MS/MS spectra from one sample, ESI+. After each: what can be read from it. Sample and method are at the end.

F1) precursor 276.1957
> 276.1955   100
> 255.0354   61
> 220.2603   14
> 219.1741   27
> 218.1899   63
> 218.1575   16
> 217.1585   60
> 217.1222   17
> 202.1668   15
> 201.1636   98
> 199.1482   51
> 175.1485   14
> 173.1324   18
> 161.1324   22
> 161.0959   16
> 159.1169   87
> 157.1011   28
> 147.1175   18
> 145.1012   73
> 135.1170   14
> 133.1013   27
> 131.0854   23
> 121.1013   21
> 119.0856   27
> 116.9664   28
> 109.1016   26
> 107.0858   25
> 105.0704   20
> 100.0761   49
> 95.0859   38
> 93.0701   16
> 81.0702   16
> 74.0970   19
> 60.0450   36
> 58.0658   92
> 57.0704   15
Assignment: Composition C17H26NO2+; not identified further. Eluted at 2.6 min.
Peak assignments: 57.0704 = C4H9+; 58.0658 = C3H8N+; 60.0450 = C2H6NO+; 74.0970 = C4H12N+; 81.0702 = C6H9+; 93.0701 = C7H9+; 95.0859 = C7H11+; 100.0761 = C5H10NO+; 105.0704 = C8H9+; 107.0858 = C8H11+; 109.1016 = C8H13+; 119.0856 = C9H11+; 161.0959 = C11H13O+; 175.1485 = C13H19+; 199.1482 = C15H19+ (C2H7NO2 lost); 201.1636 = C15H21+ (C2H5NO2 lost); 217.1222 = C14H17O2+ (C3H9N lost); 217.1585 = C15H21O+ (C2H5NO lost); 218.1899 = C15H24N+ (C2H2O2 lost); 219.1741 = C15H23O+ (C2H3NO lost); 276.1955 = C17H26NO2+ (precursor)

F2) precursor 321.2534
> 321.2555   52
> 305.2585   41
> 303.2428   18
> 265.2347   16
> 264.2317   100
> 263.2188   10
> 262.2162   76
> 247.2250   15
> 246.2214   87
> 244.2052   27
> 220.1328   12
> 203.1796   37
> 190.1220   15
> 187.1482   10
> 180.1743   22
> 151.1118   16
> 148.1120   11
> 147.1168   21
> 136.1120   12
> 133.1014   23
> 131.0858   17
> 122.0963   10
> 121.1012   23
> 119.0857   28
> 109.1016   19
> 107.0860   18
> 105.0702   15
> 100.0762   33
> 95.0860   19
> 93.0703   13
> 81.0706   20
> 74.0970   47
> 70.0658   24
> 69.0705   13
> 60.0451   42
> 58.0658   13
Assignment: Tentative composition C19H33N2O2+. Eluted at 2.6 min.
Peak assignments: 58.0658 = C3H8N+; 60.0451 = C2H6NO+; 69.0705 = C5H9+; 70.0658 = C4H8N+; 74.0970 = C4H12N+; 81.0706 = C6H9+; 93.0703 = C7H9+; 95.0860 = C7H11+; 100.0762 = C5H10NO+; 105.0702 = C8H9+; 107.0860 = C8H11+; 109.1016 = C8H13+; 119.0857 = C9H11+; 122.0963 = C8H12N+; 136.1120 = C9H14N+; 148.1120 = C10H14N+; 151.1118 = C10H15O+; 180.1743 = C12H22N+; 187.1482 = C14H19+; 190.1220 = C12H16NO+; 203.1796 = C15H23+; 220.1328 = C13H18NO2+; 244.2052 = C17H26N+ (C2H7NO2 lost); 246.2214 = C17H28N+ (C2H5NO2 lost); 262.2162 = C17H28NO+ (C2H5NO lost); 264.2317 = C17H30NO+ (C2H3NO lost); 303.2428 = C19H31N2O+ (H2O lost); 321.2555 = C19H33N2O2+ (precursor)

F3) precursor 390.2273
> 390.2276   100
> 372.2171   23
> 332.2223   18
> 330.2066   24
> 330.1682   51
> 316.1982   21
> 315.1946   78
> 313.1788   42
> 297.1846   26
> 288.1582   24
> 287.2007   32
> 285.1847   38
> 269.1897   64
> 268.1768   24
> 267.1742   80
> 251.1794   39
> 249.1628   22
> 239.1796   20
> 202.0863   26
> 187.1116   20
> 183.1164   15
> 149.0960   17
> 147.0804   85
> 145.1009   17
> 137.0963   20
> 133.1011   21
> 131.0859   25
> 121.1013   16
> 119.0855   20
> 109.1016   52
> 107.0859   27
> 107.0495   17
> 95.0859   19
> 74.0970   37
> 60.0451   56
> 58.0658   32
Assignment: Composition C22H32NO5+; not identified further. Eluted at 2.5 min.
Peak assignments: 58.0658 = C3H8N+; 60.0451 = C2H6NO+; 74.0970 = C4H12N+; 95.0859 = C7H11+; 107.0495 = C7H7O+; 107.0859 = C8H11+; 109.1016 = C8H13+; 119.0855 = C9H11+; 137.0963 = C9H13O+; 147.0804 = C10H11O+; 149.0960 = C10H13O+; 183.1164 = C14H15+; 187.1116 = C13H15O+; 202.0863 = C12H12NO2+; 239.1796 = C18H23+; 251.1794 = C19H23+; 267.1742 = C19H23O+; 269.1897 = C19H25O+; 285.1847 = C19H25O2+; 287.2007 = C19H27O2+; 297.1846 = C20H25O2+ (C2H7NO3 lost); 330.2066 = C20H28NO3+ (C2H4O2 lost); 332.2223 = C20H30NO3+ (C2H2O2 lost); 372.2171 = C22H30NO4+ (H2O lost); 390.2276 = C22H32NO5+ (precursor)

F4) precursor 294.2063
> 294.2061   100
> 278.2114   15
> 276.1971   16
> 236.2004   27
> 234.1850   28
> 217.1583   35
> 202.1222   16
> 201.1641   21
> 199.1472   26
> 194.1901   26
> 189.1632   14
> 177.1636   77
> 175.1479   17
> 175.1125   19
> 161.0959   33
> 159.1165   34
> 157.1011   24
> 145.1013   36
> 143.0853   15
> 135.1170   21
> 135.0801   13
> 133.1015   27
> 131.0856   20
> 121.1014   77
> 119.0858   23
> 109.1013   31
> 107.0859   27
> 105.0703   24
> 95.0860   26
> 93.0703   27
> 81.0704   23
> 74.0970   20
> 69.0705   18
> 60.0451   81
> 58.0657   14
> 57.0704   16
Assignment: Composition C17H28NO3+; not identified further. Eluted at 2.6 min.
Peak assignments: 57.0704 = C4H9+; 58.0657 = C3H8N+; 60.0451 = C2H6NO+; 69.0705 = C5H9+; 74.0970 = C4H12N+; 81.0704 = C6H9+; 93.0703 = C7H9+; 95.0860 = C7H11+; 105.0703 = C8H9+; 107.0859 = C8H11+; 109.1013 = C8H13+; 119.0858 = C9H11+; 135.0801 = C9H11O+; 143.0853 = C11H11+; 161.0959 = C11H13O+; 175.1125 = C12H15O+; 175.1479 = C13H19+; 177.1636 = C13H21+; 189.1632 = C14H21+; 194.1901 = C13H24N+; 201.1641 = C15H21+ (C2H7NO3 lost); 217.1583 = C15H21O+ (C2H7NO2 lost); 234.1850 = C15H24NO+ (C2H4O2 lost); 236.2004 = C15H26NO+ (C2H2O2 lost); 294.2061 = C17H28NO3+ (precursor)

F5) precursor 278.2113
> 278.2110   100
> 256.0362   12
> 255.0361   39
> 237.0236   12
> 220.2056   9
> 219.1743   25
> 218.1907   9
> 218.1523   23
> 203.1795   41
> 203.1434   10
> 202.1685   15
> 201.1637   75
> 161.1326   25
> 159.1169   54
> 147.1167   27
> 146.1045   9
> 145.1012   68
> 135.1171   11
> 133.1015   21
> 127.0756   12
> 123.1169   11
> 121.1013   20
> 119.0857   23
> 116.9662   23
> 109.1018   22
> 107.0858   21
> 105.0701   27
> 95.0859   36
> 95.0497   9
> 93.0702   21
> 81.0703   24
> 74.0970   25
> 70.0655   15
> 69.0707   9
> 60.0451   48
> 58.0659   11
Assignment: Composition C17H28NO2+; not identified further. Eluted at 2.6 min.
Peak assignments: 58.0659 = C3H8N+; 60.0451 = C2H6NO+; 69.0707 = C5H9+; 70.0655 = C4H8N+; 74.0970 = C4H12N+; 81.0703 = C6H9+; 93.0702 = C7H9+; 95.0497 = C6H7O+; 95.0859 = C7H11+; 105.0701 = C8H9+; 107.0858 = C8H11+; 109.1018 = C8H13+; 119.0857 = C9H11+; 127.0756 = C7H11O2+; 201.1637 = C15H21+ (C2H7NO2 lost); 203.1434 = C14H19O+ (C3H9NO lost); 203.1795 = C15H23+ (C2H5NO2 lost); 218.1907 = C15H24N+ (C2H4O2 lost); 219.1743 = C15H23O+ (C2H5NO lost); 220.2056 = C15H26N+ (C2H2O2 lost); 278.2110 = C17H28NO2+ (precursor)

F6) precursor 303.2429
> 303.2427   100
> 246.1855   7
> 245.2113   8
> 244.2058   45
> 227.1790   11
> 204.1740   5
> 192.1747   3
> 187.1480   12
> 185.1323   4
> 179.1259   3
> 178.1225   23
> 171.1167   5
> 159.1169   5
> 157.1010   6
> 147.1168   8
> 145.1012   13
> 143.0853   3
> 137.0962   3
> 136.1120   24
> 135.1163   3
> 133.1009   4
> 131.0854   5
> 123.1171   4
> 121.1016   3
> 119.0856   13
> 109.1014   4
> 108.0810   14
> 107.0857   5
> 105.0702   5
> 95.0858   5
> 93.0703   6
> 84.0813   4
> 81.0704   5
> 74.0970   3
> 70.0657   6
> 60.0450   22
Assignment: Level 4: C19H31N2O+. Co-elutes with F2, which gives this ion as a fragment: possibly formed in the source. Eluted at 2.6 min.
Peak assignments: 60.0450 = C2H6NO+; 70.0657 = C4H8N+; 74.0970 = C4H12N+; 81.0704 = C6H9+; 84.0813 = C5H10N+; 93.0703 = C7H9+; 95.0858 = C7H11+; 105.0702 = C8H9+; 107.0857 = C8H11+; 108.0810 = C7H10N+; 109.1014 = C8H13+; 119.0856 = C9H11+; 136.1120 = C9H14N+; 137.0962 = C9H13O+; 143.0853 = C11H11+; 178.1225 = C11H16NO+; 187.1480 = C14H19+; 192.1747 = C13H22N+; 204.1740 = C14H22N+ (C5H9NO lost); 227.1790 = C17H23+ (C2H8N2O lost); 244.2058 = C17H26N+ (C2H5NO lost); 246.1855 = C16H24NO+ (C3H7N lost); 303.2427 = C19H31N2O+ (precursor)

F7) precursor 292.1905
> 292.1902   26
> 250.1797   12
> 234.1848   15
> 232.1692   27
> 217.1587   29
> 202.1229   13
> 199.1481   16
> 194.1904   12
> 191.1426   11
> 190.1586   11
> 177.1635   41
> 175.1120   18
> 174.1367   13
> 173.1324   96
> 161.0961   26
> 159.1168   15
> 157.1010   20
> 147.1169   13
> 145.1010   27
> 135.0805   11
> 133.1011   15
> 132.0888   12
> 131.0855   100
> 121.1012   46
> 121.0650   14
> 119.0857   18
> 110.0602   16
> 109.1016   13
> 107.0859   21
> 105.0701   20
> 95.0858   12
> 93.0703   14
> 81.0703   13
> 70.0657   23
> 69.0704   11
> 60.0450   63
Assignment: Composition C17H26NO3+; not identified further. Eluted at 2.6 min.
Peak assignments: 60.0450 = C2H6NO+; 69.0704 = C5H9+; 70.0657 = C4H8N+; 81.0703 = C6H9+; 93.0703 = C7H9+; 95.0858 = C7H11+; 105.0701 = C8H9+; 107.0859 = C8H11+; 109.1016 = C8H13+; 110.0602 = C6H8NO+; 119.0857 = C9H11+; 121.0650 = C8H9O+; 135.0805 = C9H11O+; 161.0961 = C11H13O+; 175.1120 = C12H15O+; 177.1635 = C13H21+; 190.1586 = C13H20N+; 191.1426 = C13H19O+; 194.1904 = C13H24N+ (C4H2O3 lost); 199.1481 = C15H19+ (C2H7NO3 lost); 202.1229 = C13H16NO+ (C4H10O2 lost); 217.1587 = C15H21O+ (C2H5NO2 lost); 232.1692 = C15H22NO+ (C2H4O2 lost); 234.1848 = C15H24NO+ (C2H2O2 lost); 250.1797 = C15H24NO2+ (C2H2O lost); 292.1902 = C17H26NO3+ (precursor)

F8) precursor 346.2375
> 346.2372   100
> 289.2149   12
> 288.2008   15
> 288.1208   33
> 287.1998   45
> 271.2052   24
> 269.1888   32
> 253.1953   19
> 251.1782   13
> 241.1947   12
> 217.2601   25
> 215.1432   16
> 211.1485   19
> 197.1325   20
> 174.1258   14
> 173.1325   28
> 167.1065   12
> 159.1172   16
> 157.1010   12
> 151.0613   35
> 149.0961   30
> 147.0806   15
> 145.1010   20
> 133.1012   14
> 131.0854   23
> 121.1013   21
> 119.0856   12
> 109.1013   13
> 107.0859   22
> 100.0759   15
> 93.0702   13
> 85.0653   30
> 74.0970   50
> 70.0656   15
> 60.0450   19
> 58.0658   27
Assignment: Composition C21H32NO3+; not identified further. Eluted at 2.6 min.
Peak assignments: 58.0658 = C3H8N+; 60.0450 = C2H6NO+; 70.0656 = C4H8N+; 74.0970 = C4H12N+; 85.0653 = C5H9O+; 93.0702 = C7H9+; 100.0759 = C5H10NO+; 107.0859 = C8H11+; 109.1013 = C8H13+; 119.0856 = C9H11+; 147.0806 = C10H11O+; 149.0961 = C10H13O+; 167.1065 = C10H15O2+; 197.1325 = C15H17+; 211.1485 = C16H19+; 215.1432 = C15H19O+; 241.1947 = C18H25+; 253.1953 = C19H25+ (C2H7NO3 lost); 271.2052 = C19H27O+ (C2H5NO2 lost); 346.2372 = C21H32NO3+ (precursor)

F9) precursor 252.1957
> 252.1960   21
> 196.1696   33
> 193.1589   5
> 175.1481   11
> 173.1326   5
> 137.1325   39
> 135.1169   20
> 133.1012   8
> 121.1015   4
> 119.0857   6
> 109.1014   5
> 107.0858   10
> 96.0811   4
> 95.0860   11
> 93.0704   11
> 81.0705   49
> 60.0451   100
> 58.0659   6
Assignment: Composition C15H26NO2+; not identified further. Eluted at 2.6 min.
Peak assignments: 58.0659 = C3H8N+; 60.0451 = C2H6NO+; 81.0705 = C6H9+; 93.0704 = C7H9+; 95.0860 = C7H11+; 96.0811 = C6H10N+; 107.0858 = C8H11+; 109.1014 = C8H13+; 119.0857 = C9H11+; 137.1325 = C10H17+; 175.1481 = C13H19+ (C2H7NO2 lost); 193.1589 = C13H21O+ (C2H5NO lost); 196.1696 = C12H22NO+ (C3H4O lost); 252.1960 = C15H26NO2+ (precursor)

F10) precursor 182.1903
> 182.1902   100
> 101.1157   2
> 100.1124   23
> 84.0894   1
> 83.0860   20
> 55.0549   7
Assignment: Composition C12H24N+; not identified further. Eluted at 2.6 min.
Peak assignments: 55.0549 = C4H7+; 83.0860 = C6H11+ (C6H13N lost); 100.1124 = C6H14N+ (C6H10 lost); 182.1902 = C12H24N+ (precursor)

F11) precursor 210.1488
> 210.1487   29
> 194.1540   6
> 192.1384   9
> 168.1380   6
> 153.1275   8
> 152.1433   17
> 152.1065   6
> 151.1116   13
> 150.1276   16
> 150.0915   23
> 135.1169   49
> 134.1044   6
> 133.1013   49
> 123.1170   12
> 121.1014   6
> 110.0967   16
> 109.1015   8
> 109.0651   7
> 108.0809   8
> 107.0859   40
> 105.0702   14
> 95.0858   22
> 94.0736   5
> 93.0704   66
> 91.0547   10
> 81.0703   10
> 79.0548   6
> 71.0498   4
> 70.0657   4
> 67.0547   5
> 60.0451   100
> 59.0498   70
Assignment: Composition C12H20NO2+; not identified further. Eluted at 2.6 min.
Peak assignments: 59.0498 = C3H7O+; 60.0451 = C2H6NO+; 67.0547 = C5H7+; 70.0657 = C4H8N+; 71.0498 = C4H7O+; 79.0548 = C6H7+; 81.0703 = C6H9+; 91.0547 = C7H7+; 93.0704 = C7H9+; 95.0858 = C7H11+; 105.0702 = C8H9+; 107.0859 = C8H11+; 108.0809 = C7H10N+; 109.0651 = C7H9O+; 109.1015 = C8H13+; 110.0967 = C7H12N+; 150.0915 = C9H12NO+ (C3H8O lost); 150.1276 = C10H16N+ (C2H4O2 lost); 151.1116 = C10H15O+ (C2H5NO lost); 152.1065 = C9H14NO+ (C3H6O lost); 152.1433 = C10H18N+ (C2H2O2 lost); 153.1275 = C10H17O+ (C2H3NO lost); 168.1380 = C10H18NO+ (C2H2O lost); 192.1384 = C12H18NO+ (H2O lost); 210.1487 = C12H20NO2+ (precursor)

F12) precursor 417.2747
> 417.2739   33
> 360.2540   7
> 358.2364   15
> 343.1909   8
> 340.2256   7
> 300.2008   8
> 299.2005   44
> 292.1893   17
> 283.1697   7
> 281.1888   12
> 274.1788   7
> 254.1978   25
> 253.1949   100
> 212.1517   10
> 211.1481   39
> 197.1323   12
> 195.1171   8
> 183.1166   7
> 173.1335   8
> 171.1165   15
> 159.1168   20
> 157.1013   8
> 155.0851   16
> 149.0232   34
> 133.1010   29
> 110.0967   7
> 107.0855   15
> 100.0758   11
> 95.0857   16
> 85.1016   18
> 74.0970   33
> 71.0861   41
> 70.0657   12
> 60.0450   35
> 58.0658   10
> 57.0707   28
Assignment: Composition C24H37N2O4+; not identified further. This ion alone may not settle the call. Eluted at 2.6 min.
Peak assignments: 57.0707 = C4H9+; 58.0658 = C3H8N+; 60.0450 = C2H6NO+; 70.0657 = C4H8N+; 71.0861 = C5H11+; 74.0970 = C4H12N+; 85.1016 = C6H13+; 95.0857 = C7H11+; 100.0758 = C5H10NO+; 107.0855 = C8H11+; 110.0967 = C7H12N+; 149.0232 = C8H5O3+; 155.0851 = C12H11+; 183.1166 = C14H15+; 195.1171 = C15H15+; 197.1323 = C15H17+; 211.1481 = C16H19+; 253.1949 = C19H25+; 283.1697 = C19H23O2+; 299.2005 = C20H27O2+; 343.1909 = C21H27O4+ (C3H10N2 lost); 360.2540 = C22H34NO3+ (C2H3NO lost); 417.2739 = C24H37N2O4+ (precursor)

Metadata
Source given for the study: environmental samples
Instrument: Q Exactive HF
Preparation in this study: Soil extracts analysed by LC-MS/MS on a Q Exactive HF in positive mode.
Run details: setting: forest; method: positive mode LC-MS/MS, Q Exactive HF; material: forest soil
Study: Tuebingen Forest Soil Meta-Metabolome
